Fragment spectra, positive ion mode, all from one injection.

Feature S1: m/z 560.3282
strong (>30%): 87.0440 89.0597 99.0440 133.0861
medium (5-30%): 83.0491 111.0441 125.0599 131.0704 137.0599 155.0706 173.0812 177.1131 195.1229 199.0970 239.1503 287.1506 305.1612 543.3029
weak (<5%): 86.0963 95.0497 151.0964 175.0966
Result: Ion C24H50NO13+, likely [M+NH4]+ of C24H46O13; structure open. Confidence 0.97. RT = 233 s.
Peak formulas, by exact mass: m/z 83.0491 C5H7O+ | m/z 87.0440 C4H7O2+ | m/z 89.0597 C4H9O2+ | m/z 95.0497 C6H7O+ | m/z 99.0440 C5H7O2+ | m/z 111.0441 C6H7O2+ | m/z 125.0599 C7H9O2+ | m/z 131.0704 C6H11O3+ | m/z 133.0861 C6H13O3+ | m/z 137.0599 C8H9O2+ | m/z 151.0964 C6H15O4+ | m/z 155.0706 C8H11O3+ | m/z 173.0812 C8H13O4+ | m/z 175.0966 C8H15O4+ | m/z 195.1229 C8H19O5+ | m/z 199.0970 C10H15O4+

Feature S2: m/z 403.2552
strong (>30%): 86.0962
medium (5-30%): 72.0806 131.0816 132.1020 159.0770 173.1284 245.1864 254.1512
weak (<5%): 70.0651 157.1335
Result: Ion C18H35N4O6+, likely [M+H]+ of C18H34N4O6; structure open. Confidence 0.97. RT = 241 s.
Peak formulas, by exact mass: m/z 70.0651 C4H8N+ | m/z 72.0806 C4H10N+ | m/z 86.0962 C5H12N+ | m/z 131.0816 C5H11N2O2+ | m/z 132.1020 C6H14NO2+ | m/z 157.1335 C8H17N2O+ | m/z 159.0770 C6H11N2O3+ | m/z 173.1284 C8H17N2O2+ | m/z 245.1864 C12H25N2O3+ loss of C6H10N2O3

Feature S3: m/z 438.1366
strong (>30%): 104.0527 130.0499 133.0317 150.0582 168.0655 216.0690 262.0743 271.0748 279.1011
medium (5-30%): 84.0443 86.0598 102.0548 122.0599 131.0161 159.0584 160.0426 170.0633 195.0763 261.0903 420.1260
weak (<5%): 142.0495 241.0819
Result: Ion C16H28N3O7S2+, likely [M+H]+ of C16H27N3O7S2; structure open. Class: Carboxylic acids and derivatives. Confidence 0.97. RT = 229 s.
Peak formulas, by exact mass: m/z 84.0443 C4H6NO+ | m/z 86.0598 C4H8NO+ | m/z 102.0548 C4H8NO2+ | m/z 104.0527 C4H10NS+ | m/z 122.0599 C7H8NO+ | m/z 130.0499 C5H8NO3+ | m/z 131.0161 C5H7O2S+ | m/z 133.0317 C5H9O2S+ | m/z 142.0495 C6H8NO3+ | m/z 150.0582 C5H12NO2S+ | m/z 159.0584 C6H11N2OS+ | m/z 160.0426 C6H10NO2S+ | m/z 168.0655 C8H10NO3+ | m/z 170.0633 C8H12NOS+ | m/z 195.0763 C9H11N2O3+ | m/z 216.0690 C9H14NO3S+ | m/z 261.0903 C10H17N2O4S+ loss of C6H11NO3S | m/z 262.0743 C10H16NO5S+ loss of C6H12N2O2S | m/z 271.0748 C11H15N2O4S+ loss of C5H13NO3S | m/z 279.1011 C10H19N2O5S+ loss of C6H9NO2S | m/z 420.1260 C16H26N3O6S2+ loss of H2O
Ranked candidates for C16H27N3O7S2 [M+H]+: CSCCC(NC(=O)CCC(NC(=O)C(CCSC)NC=O)C(=O)O)C(=O)O (in silico) (0.18) | none of these (0.82)

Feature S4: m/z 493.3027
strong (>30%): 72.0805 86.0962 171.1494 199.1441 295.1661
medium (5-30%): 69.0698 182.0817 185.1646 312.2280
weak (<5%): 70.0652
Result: Ion C25H41N4O6+, likely [M+H]+ of C25H40N4O6; structure open. Class: Polypeptides. Confidence 0.99. RT = 233 s.
Peak formulas, by exact mass: m/z 69.0698 C5H9+ | m/z 70.0652 C4H8N+ | m/z 72.0805 C4H10N+ | m/z 86.0962 C5H12N+ | m/z 171.1494 C9H19N2O+ | m/z 182.0817 C9H12NO3+ | m/z 185.1646 C10H21N2O+ | m/z 199.1441 C10H19N2O2+ | m/z 295.1661 C15H23N2O4+ loss of C10H18N2O2 | m/z 312.2280 C16H30N3O3+ loss of C9H11NO3
Ranked candidates for C25H40N4O6 [M+H]+: CCC(C)C(NC(=O)C(NC(=O)C(N)C(C)C)C(C)C)C(=O)NC(Cc1ccc(O)cc1)C(=O)O (in silico) (0.13) | CC(C)CC(NC(=O)C(NC(=O)C(N)C(C)C)C(C)C)C(=O)NC(Cc1ccc(O)cc1)C(=O)O (in silico) (0.04) | none of these (0.83)

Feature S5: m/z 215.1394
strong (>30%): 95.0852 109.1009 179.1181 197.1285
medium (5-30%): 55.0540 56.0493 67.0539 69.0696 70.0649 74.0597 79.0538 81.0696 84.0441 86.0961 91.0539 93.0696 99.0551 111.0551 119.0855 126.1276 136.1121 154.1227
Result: Ion formula C10H19N2O3+; adduct and structure open. May be an in-source fragment. Confidence 1.00. RT = 237 s.
Peak formulas, by exact mass: m/z 55.0540 C4H7+ loss of C6H12N2O3 | m/z 56.0493 C3H6N+ loss of C7H13NO3 | m/z 67.0539 C5H7+ loss of C5H12N2O3 | m/z 69.0696 C5H9+ loss of C5H10N2O3 | m/z 70.0649 C4H8N+ loss of C6H11NO3 | m/z 74.0597 C3H8NO+ loss of C7H11NO2 | m/z 79.0538 C6H7+ loss of C4H12N2O3 | m/z 81.0696 C6H9+ loss of C4H10N2O3 | m/z 84.0441 C4H6NO+ loss of C6H13NO2 | m/z 86.0961 C5H12N+ loss of C5H7NO3 | m/z 91.0539 C7H7+ loss of C3H12N2O3 | m/z 93.0696 C7H9+ loss of C3H10N2O3 | m/z 95.0852 C7H11+ loss of C3H8N2O3 | m/z 99.0551 C4H7N2O+ loss of C6H12O2 | m/z 109.1009 C8H13+ loss of C2H6N2O3 | m/z 111.0551 C5H7N2O+ loss of C5H12O2 | m/z 119.0855 C9H11+ loss of CH8N2O3 | m/z 126.1276 C8H16N+ loss of C2H3NO3 | m/z 136.1121 C9H14N+ loss of CH5NO3 | m/z 154.1227 C9H16NO+ loss of CH3NO2 | m/z 179.1181 C10H15N2O+ loss of 2 H2O | m/z 197.1285 C10H17N2O2+ loss of H2O

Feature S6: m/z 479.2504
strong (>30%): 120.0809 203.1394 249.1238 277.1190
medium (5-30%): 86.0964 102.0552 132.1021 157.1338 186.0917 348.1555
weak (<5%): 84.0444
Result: Ion C23H35N4O7+, likely [M+H]+ of C23H34N4O7; structure open. Confidence 1.00. RT = 238 s.
Peak formulas, by exact mass: m/z 84.0444 C4H6NO+ | m/z 86.0964 C5H12N+ | m/z 102.0552 C4H8NO2+ | m/z 120.0809 C8H10N+ | m/z 132.1021 C6H14NO2+ | m/z 157.1338 C8H17N2O+ | m/z 186.0917 C12H12NO+ | m/z 203.1394 C9H19N2O3+ | m/z 249.1238 C13H17N2O3+ | m/z 277.1190 C14H17N2O4+ | m/z 348.1555 C17H22N3O5+ loss of C6H13NO2

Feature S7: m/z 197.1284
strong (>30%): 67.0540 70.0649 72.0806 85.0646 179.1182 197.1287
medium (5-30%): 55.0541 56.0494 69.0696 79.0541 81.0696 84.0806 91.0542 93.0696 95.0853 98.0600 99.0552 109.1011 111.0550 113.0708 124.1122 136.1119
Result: Ion formula C10H17N2O2+; adduct and structure open. May be an in-source fragment. Confidence 1.00. RT = 237 s.
Peak formulas, by exact mass: m/z 55.0541 C4H7+ loss of C6H10N2O2 | m/z 56.0494 C3H6N+ loss of C7H11NO2 | m/z 67.0540 C5H7+ loss of C5H10N2O2 | m/z 69.0696 C5H9+ loss of C5H8N2O2 | m/z 70.0649 C4H8N+ loss of C6H9NO2 | m/z 72.0806 C4H10N+ loss of C6H7NO2 | m/z 79.0541 C6H7+ loss of C4H10N2O2 | m/z 81.0696 C6H9+ loss of C4H8N2O2 | m/z 84.0806 C5H10N+ loss of C5H7NO2 | m/z 85.0646 C5H9O+ loss of C5H8N2O | m/z 91.0542 C7H7+ loss of C3H10N2O2 | m/z 93.0696 C7H9+ loss of C3H8N2O2 | m/z 95.0853 C7H11+ loss of C3H6N2O2 | m/z 98.0600 C5H8NO+ loss of C5H9NO | m/z 99.0552 C4H7N2O+ loss of C6H10O | m/z 109.1011 C8H13+ loss of C2H4N2O2 | m/z 111.0550 C5H7N2O+ loss of C5H10O | m/z 113.0708 C5H9N2O+ loss of C5H8O | m/z 124.1122 C8H14N+ loss of C2H3NO2 | m/z 136.1119 C9H14N+ loss of CH3NO2 | m/z 179.1182 C10H15N2O+ loss of H2O | m/z 197.1287 precursor

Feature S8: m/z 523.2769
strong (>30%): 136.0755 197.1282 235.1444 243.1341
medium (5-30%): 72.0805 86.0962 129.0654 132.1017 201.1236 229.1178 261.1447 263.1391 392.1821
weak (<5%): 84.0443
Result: Ion C25H39N4O8+, likely [M+H]+ of C25H38N4O8; structure open. Confidence 0.98. RT = 236 s.
Peak formulas, by exact mass: m/z 72.0805 C4H10N+ | m/z 84.0443 C4H6NO+ | m/z 86.0962 C5H12N+ | m/z 129.0654 C5H9N2O2+ | m/z 132.1017 C6H14NO2+ | m/z 136.0755 C8H10NO+ | m/z 197.1282 C10H17N2O2+ | m/z 201.1236 C9H17N2O3+ | m/z 229.1178 C10H17N2O4+ | m/z 235.1444 C13H19N2O2+ | m/z 243.1341 C11H19N2O4+ | m/z 261.1447 C11H21N2O5+ | m/z 263.1391 C14H19N2O3+ | m/z 392.1821 C19H26N3O6+ loss of C6H13NO2

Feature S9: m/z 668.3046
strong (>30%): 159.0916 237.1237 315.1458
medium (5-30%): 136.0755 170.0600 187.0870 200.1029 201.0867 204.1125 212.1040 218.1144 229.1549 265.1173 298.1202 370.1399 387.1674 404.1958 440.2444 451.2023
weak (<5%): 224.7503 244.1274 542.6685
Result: Ion C32H42N7O9+, likely [M+H]+ of C32H41N7O9; structure open. Confidence 0.99. RT = 224 s.
Peak formulas, by exact mass: m/z 136.0755 C8H10NO+ | m/z 159.0916 C10H11N2+ | m/z 170.0600 C11H8NO+ | m/z 187.0870 C11H11N2O+ | m/z 200.1029 C8H14N3O3+ | m/z 201.0867 C8H13N2O4+ | m/z 204.1125 C11H14N3O+ | m/z 218.1144 C9H12N7+ | m/z 229.1549 C11H21N2O3+ | m/z 237.1237 C12H17N2O3+ | m/z 265.1173 C13H17N2O4+ | m/z 315.1458 C16H19N4O3+ | m/z 404.1958 C24H26N3O3+ | m/z 451.2023 C29H27N2O3+

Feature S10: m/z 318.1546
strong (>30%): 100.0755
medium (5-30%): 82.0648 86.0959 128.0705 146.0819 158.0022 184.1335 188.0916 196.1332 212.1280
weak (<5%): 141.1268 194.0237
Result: Ion formula C14H24NO7+; adduct and structure open. Confidence 0.98. RT = 226 s.
Peak formulas, by exact mass: m/z 82.0648 C5H8N+ | m/z 86.0959 C5H12N+ | m/z 100.0755 C5H10NO+ | m/z 128.0705 C6H10NO2+ loss of C8H14O5 | m/z 141.1268 C9H17O+ loss of C5H7NO6 | m/z 146.0819 C6H12NO3+ loss of C8H12O4 | m/z 184.1335 C10H18NO2+ loss of C4H6O5 | m/z 188.0916 C8H14NO4+ loss of C6H10O3 | m/z 196.1332 C11H18NO2+ loss of C3H6O5 | m/z 212.1280 C11H18NO3+ loss of C3H6O4

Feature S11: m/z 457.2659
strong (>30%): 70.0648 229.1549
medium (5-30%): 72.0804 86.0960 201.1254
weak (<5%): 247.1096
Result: Ion C21H37N4O7+, likely [M+H]+ of C21H36N4O7; structure open. Class: Polypeptides. Confidence 0.99. RT = 233 s.
Peak formulas, by exact mass: m/z 70.0648 C4H8N+ | m/z 72.0804 C4H10N+ | m/z 86.0960 C5H12N+ | m/z 229.1549 C11H21N2O3+

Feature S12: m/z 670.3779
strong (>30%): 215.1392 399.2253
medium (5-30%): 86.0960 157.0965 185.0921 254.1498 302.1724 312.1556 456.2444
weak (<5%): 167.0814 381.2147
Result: Not annotated. RT = 231 s

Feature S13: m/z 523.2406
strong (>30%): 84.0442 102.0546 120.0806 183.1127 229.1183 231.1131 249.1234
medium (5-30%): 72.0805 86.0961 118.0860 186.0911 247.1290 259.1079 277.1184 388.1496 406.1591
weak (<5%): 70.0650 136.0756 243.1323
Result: Ion C24H35N4O9+, likely [M+H]+ of C24H34N4O9; structure open. Class: Polypeptides. Confidence 1.00. RT = 241 s.
Peak formulas, by exact mass: m/z 70.0650 C4H8N+ | m/z 72.0805 C4H10N+ | m/z 84.0442 C4H6NO+ | m/z 86.0961 C5H12N+ | m/z 102.0546 C4H8NO2+ | m/z 118.0860 C5H12NO2+ | m/z 120.0806 C8H10N+ | m/z 136.0756 C8H10NO+ | m/z 183.1127 C9H15N2O2+ | m/z 186.0911 C12H12NO+ | m/z 229.1183 C10H17N2O4+ | m/z 231.1131 C13H15N2O2+ | m/z 247.1290 C10H19N2O5+ | m/z 249.1234 C13H17N2O3+ | m/z 259.1079 C14H15N2O3+ | m/z 277.1184 C14H17N2O4+ | m/z 388.1496 C19H22N3O6+ loss of C5H13NO3 | m/z 406.1591 C19H24N3O7+ loss of C5H11NO2
Ranked candidates for C24H34N4O9 [M+H]+: CC(C)C(NC(=O)C(CCC(=O)O)NC(=O)C(Cc1ccccc1)NC(=O)C(N)CCC(=O)O)C(=O)O (in silico) (0.22) | none of these (0.78)

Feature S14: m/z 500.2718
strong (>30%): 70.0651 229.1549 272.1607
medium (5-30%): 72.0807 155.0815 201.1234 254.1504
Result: Ion formula C22H38N5O8+; adduct and structure open. Class: Polypeptides. Confidence 1.00. RT = 230 s.
Peak formulas, by exact mass: m/z 70.0651 C4H8N+ | m/z 72.0807 C4H10N+ | m/z 155.0815 C7H11N2O2+ | m/z 201.1234 C9H17N2O3+ | m/z 229.1549 C11H21N2O3+ | m/z 254.1504 C12H20N3O3+ | m/z 272.1607 C12H22N3O4+

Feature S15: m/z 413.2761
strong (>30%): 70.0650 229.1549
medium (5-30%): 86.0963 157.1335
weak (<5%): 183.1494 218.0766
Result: Ion C20H37N4O5+, likely [M+H]+ of C20H36N4O5; structure open. Class: Polypeptides. Confidence 0.98. RT = 221 s.
Peak formulas, by exact mass: m/z 70.0650 C4H8N+ | m/z 86.0963 C5H12N+ | m/z 157.1335 C8H17N2O+ | m/z 183.1494 C10H19N2O+ | m/z 218.0766 C7H12N3O5+ loss of C13H25N | m/z 229.1549 C11H21N2O3+ loss of C9H16N2O2

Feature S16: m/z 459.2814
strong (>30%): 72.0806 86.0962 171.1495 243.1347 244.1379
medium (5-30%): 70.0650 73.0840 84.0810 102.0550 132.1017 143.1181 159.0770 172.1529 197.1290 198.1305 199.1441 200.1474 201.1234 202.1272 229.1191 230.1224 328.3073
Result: Ion C21H39N4O7+, likely [M+H]+ of C21H38N4O7; structure open. Confidence 0.93. RT = 235 s.
Peak formulas, by exact mass: m/z 70.0650 C4H8N+ | m/z 72.0806 C4H10N+ | m/z 84.0810 C5H10N+ | m/z 86.0962 C5H12N+ | m/z 102.0550 C4H8NO2+ | m/z 132.1017 C6H14NO2+ | m/z 143.1181 C7H15N2O+ | m/z 159.0770 C6H11N2O3+ | m/z 171.1495 C9H19N2O+ | m/z 197.1290 C10H17N2O2+ | m/z 199.1441 C10H19N2O2+ | m/z 201.1234 C9H17N2O3+
Ranked candidates for C21H38N4O7 [M+H]+: CC(C)CC(NC(=O)C(CCC(=O)O)NC(=O)C(NC(=O)C(N)C(C)C)C(C)C)C(=O)O (in silico) (0.13) | CCC(C)C(NC(=O)C(CCC(=O)O)NC(=O)C(NC(=O)C(N)C(C)C)C(C)C)C(=O)O (in silico) (0.03) | none of these (0.84)

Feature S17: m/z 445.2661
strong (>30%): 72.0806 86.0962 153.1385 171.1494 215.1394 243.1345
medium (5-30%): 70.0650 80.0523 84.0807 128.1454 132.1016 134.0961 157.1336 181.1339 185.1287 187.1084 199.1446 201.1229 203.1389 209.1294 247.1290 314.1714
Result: Ion C20H37N4O7+, likely [M+H]+ of C20H36N4O7; structure open. Confidence 0.96. RT = 224 s.
Peak formulas, by exact mass: m/z 70.0650 C4H8N+ | m/z 72.0806 C4H10N+ | m/z 84.0807 C5H10N+ | m/z 86.0962 C5H12N+ | m/z 132.1016 C6H14NO2+ | m/z 134.0961 C9H12N+ | m/z 153.1385 C9H17N2+ | m/z 157.1336 C8H17N2O+ | m/z 171.1494 C9H19N2O+ | m/z 181.1339 C10H17N2O+ | m/z 185.1287 C9H17N2O2+ | m/z 187.1084 C8H15N2O3+ | m/z 199.1446 C10H19N2O2+ | m/z 201.1229 C9H17N2O3+ | m/z 203.1389 C9H19N2O3+ | m/z 215.1394 C10H19N2O3+ | m/z 243.1345 C11H19N2O4+ | m/z 247.1290 C10H19N2O5+ loss of C10H18N2O2 | m/z 314.1714 C14H24N3O5+ loss of C6H13NO2
Ranked candidates for C20H36N4O7 [M+H]+: CCC(C)C(NC(=O)C(CC(=O)O)NC(=O)C(NC(=O)C(N)C(C)C)C(C)C)C(=O)O (in silico) (0.09) | CCC(C)C(NC(=O)C(NC(=O)C(N)C(C)C)C(C)C)C(=O)NC(CC(=O)O)C(=O)O (0.06) | CC(C)CC(NC(=O)C(CC(=O)O)NC(=O)C(NC(=O)C(N)C(C)C)C(C)C)C(=O)O (in silico) (0.05) | none of these (0.80)

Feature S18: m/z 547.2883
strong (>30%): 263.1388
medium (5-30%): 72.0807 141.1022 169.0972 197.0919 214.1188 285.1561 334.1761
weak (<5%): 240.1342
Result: Ion C26H39N6O7+, likely [M+H]+ of C26H38N6O7; structure open. Class: Polypeptides. Confidence 1.00. RT = 239 s.
Peak formulas, by exact mass: m/z 72.0807 C4H10N+ | m/z 141.1022 C7H13N2O+ | m/z 169.0972 C8H13N2O2+ | m/z 197.0919 C9H13N2O3+ | m/z 214.1188 C9H16N3O3+ | m/z 240.1342 C11H18N3O3+ | m/z 263.1388 C14H19N2O3+ | m/z 285.1561 C12H21N4O4+ | m/z 334.1761 C17H24N3O4+
Ranked candidates for C26H38N6O7 [M+H]+: CC(NC(=O)C(CC(N)=O)NC(=O)C(N)C(C)C)C(=O)N1CCCC1C(=O)NC(Cc1ccccc1)C(=O)O (in silico) (0.16) | none of these (0.84)

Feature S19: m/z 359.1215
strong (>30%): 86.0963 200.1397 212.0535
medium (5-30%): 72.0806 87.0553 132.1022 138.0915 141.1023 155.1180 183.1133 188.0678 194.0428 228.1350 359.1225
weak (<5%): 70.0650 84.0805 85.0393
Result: Ion C16H20N2NaO6+, likely [M+Na]+ of C16H20N2O6; structure open. Class: Carboxylic acids and derivatives. Another ion of the same compound would help confirm this. Confidence 0.93. RT = 237 s.
Peak formulas, by exact mass: m/z 70.0650 C4H8N+ | m/z 72.0806 C4H10N+ | m/z 84.0805 C5H10N+ | m/z 85.0393 C3H5N2O+ | m/z 86.0963 C5H12N+ | m/z 87.0553 C3H7N2O+ | m/z 132.1022 C6H14NO2+ | m/z 138.0915 C8H12NO+ | m/z 141.1023 C7H13N2O+ | m/z 155.1180 C8H15N2O+ | m/z 188.0678 C9H11NNaO2+ loss of C7H9NO4 | m/z 194.0428 C7H9NNaO4+ loss of C9H11NO2 | m/z 212.0535 C7H11NNaO5+ loss of C9H9NO | m/z 228.1350 C13H19NNaO+ loss of C3HNO5 | m/z 359.1225 precursor

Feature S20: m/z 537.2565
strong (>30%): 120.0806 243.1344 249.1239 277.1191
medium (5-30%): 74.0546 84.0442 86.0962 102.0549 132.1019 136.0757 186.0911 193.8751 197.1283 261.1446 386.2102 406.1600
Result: Ion C25H37N4O9+, likely [M+H]+ of C25H36N4O9; structure open. Confidence 0.98. RT = 234 s.
Peak formulas, by exact mass: m/z 84.0442 C4H6NO+ | m/z 86.0962 C5H12N+ | m/z 102.0549 C4H8NO2+ | m/z 120.0806 C8H10N+ | m/z 132.1019 C6H14NO2+ | m/z 136.0757 C8H10NO+ | m/z 186.0911 C12H12NO+ | m/z 197.1283 C10H17N2O2+ | m/z 243.1344 C11H19N2O4+ | m/z 249.1239 C13H17N2O3+ | m/z 261.1446 C11H21N2O5+ | m/z 406.1600 C19H24N3O7+ loss of C6H13NO2
Ranked candidates for C25H36N4O9 [M+H]+: CCC(C)C(NC(=O)C(CCC(=O)O)NC(=O)C(CCC(=O)O)NC(=O)C(N)Cc1ccccc1)C(=O)O (0.11) | CC(C)CC(NC(=O)C(CCC(=O)O)NC(=O)C(Cc1ccccc1)NC(=O)C(N)CCC(=O)O)C(=O)O (in silico) (0.05) | CCC(C)C(NC(=O)C(CCC(=O)O)NC(=O)C(Cc1ccccc1)NC(=O)C(N)CCC(=O)O)C(=O)O (in silico) (0.03) | CC(C)CC(NC(=O)C(CCC(=O)O)NC(=O)C(CCC(=O)O)NC(=O)C(N)Cc1ccccc1)C(=O)O (in silico) (0.03) | none of these (0.78)

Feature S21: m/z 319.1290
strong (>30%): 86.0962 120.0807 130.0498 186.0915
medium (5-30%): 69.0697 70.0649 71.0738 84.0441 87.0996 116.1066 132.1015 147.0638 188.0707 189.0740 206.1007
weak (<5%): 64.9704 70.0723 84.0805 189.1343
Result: Ion formula C16H19N2O5+; adduct and structure open. Class: Carboxylic acids and derivatives. Confidence 0.93. RT = 236 s.
Peak formulas, by exact mass: m/z 69.0697 C5H9+ | m/z 70.0649 C4H8N+ | m/z 84.0441 C4H6NO+ | m/z 84.0805 C5H10N+ | m/z 86.0962 C5H12N+ | m/z 116.1066 C6H14NO+ | m/z 120.0807 C8H10N+ loss of C8H9NO5 | m/z 130.0498 C5H8NO3+ loss of C11H11NO2 | m/z 132.1015 C6H14NO2+ loss of C10H5NO3 | m/z 186.0915 C12H12NO+ loss of C4H7NO4 | m/z 188.0707 C11H10NO2+ loss of C5H9NO3
Ranked candidates: CC(=O)NC(CCC(=O)NC(Cc1ccccc1)C(=O)O)C(=O)O as [M+H-H2O]+ (in silico) (0.13) | CC(=O)NC(Cc1ccccc1)C(=O)NC(CCC(=O)O)C(=O)O as [M+H-H2O]+ (0.07) | CC(=O)NC(Cc1ccccc1)C(=O)N1C(=O)CCC1C(=O)O as [M+H]+ (in silico) (0.04) | none of these (0.76)

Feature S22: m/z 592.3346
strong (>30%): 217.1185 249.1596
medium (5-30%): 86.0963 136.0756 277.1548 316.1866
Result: Ion formula C29H46N5O8+; adduct and structure open. Confidence 1.00. RT = 229 s.
Peak formulas, by exact mass: m/z 86.0963 C5H12N+ | m/z 136.0756 C8H10NO+ | m/z 217.1185 C9H17N2O4+ | m/z 249.1596 C14H21N2O2+ | m/z 277.1548 C15H21N2O3+ | m/z 316.1866 C14H26N3O5+

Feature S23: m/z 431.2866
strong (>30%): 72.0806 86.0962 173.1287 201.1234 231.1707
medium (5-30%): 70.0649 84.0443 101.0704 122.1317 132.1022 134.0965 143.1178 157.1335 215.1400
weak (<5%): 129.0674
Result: Ion C20H39N4O6+, likely [M+H]+ of C20H38N4O6; structure open. Confidence 0.97. RT = 239 s.
Peak formulas, by exact mass: m/z 70.0649 C4H8N+ | m/z 72.0806 C4H10N+ | m/z 84.0443 C4H6NO+ | m/z 86.0962 C5H12N+ | m/z 101.0704 C4H9N2O+ | m/z 132.1022 C6H14NO2+ | m/z 134.0965 C9H12N+ | m/z 143.1178 C7H15N2O+ | m/z 157.1335 C8H17N2O+ | m/z 173.1287 C8H17N2O2+ | m/z 201.1234 C9H17N2O3+ | m/z 231.1707 C11H23N2O3+

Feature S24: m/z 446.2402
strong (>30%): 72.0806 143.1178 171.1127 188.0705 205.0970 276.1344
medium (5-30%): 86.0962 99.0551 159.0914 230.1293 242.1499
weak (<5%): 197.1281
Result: Ion C22H32N5O5+, likely [M+H]+ of C22H31N5O5; structure open. Confidence 0.99. RT = 242 s.
Peak formulas, by exact mass: m/z 72.0806 C4H10N+ | m/z 86.0962 C5H12N+ | m/z 99.0551 C4H7N2O+ | m/z 143.1178 C7H15N2O+ | m/z 159.0914 C10H11N2+ | m/z 171.1127 C8H15N2O2+ | m/z 188.0705 C11H10NO2+ | m/z 197.1281 C10H17N2O2+ | m/z 205.0970 C11H13N2O2+ | m/z 230.1293 C13H16N3O+ | m/z 242.1499 C11H20N3O3+ | m/z 276.1344 C14H18N3O3+ loss of C8H14N2O2
Ranked candidates for C22H31N5O5 [M+H]+: CC(N)C(=O)NC(C(=O)NC(C)C(=O)NC(Cc1c[nH]c2ccccc12)C(=O)O)C(C)C (in silico) (0.12) | CC(NC(=O)C(C)NC(=O)C(N)C(C)C)C(=O)NC(Cc1c[nH]c2ccccc12)C(=O)O (in silico) (0.03) | none of these (0.85)

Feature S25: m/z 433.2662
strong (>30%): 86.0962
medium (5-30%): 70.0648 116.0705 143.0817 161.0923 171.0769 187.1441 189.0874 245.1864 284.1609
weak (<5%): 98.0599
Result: Ion C19H37N4O7+, likely [M+H]+ of C19H36N4O7; structure open. Confidence 0.99. RT = 239 s.
Peak formulas, by exact mass: m/z 70.0648 C4H8N+ | m/z 86.0962 C5H12N+ | m/z 98.0599 C5H8NO+ | m/z 116.0705 C5H10NO2+ | m/z 143.0817 C6H11N2O2+ | m/z 161.0923 C6H13N2O3+ | m/z 171.0769 C7H11N2O3+ | m/z 187.1441 C9H19N2O2+ | m/z 189.0874 C7H13N2O4+ | m/z 245.1864 C12H25N2O3+ loss of C7H12N2O4 | m/z 284.1609 C13H22N3O4+ loss of C6H15NO3

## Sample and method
Organism: Amycolatopsis japonicum
Acquired on: Orbitrap ID-X
Preparation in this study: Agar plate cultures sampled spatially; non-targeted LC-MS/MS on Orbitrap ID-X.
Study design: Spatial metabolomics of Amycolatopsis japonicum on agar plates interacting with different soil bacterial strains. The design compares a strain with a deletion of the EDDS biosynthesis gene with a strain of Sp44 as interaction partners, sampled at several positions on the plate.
Genotype: EDDS gene deletion mutant
Setting: agar plate
Dataset: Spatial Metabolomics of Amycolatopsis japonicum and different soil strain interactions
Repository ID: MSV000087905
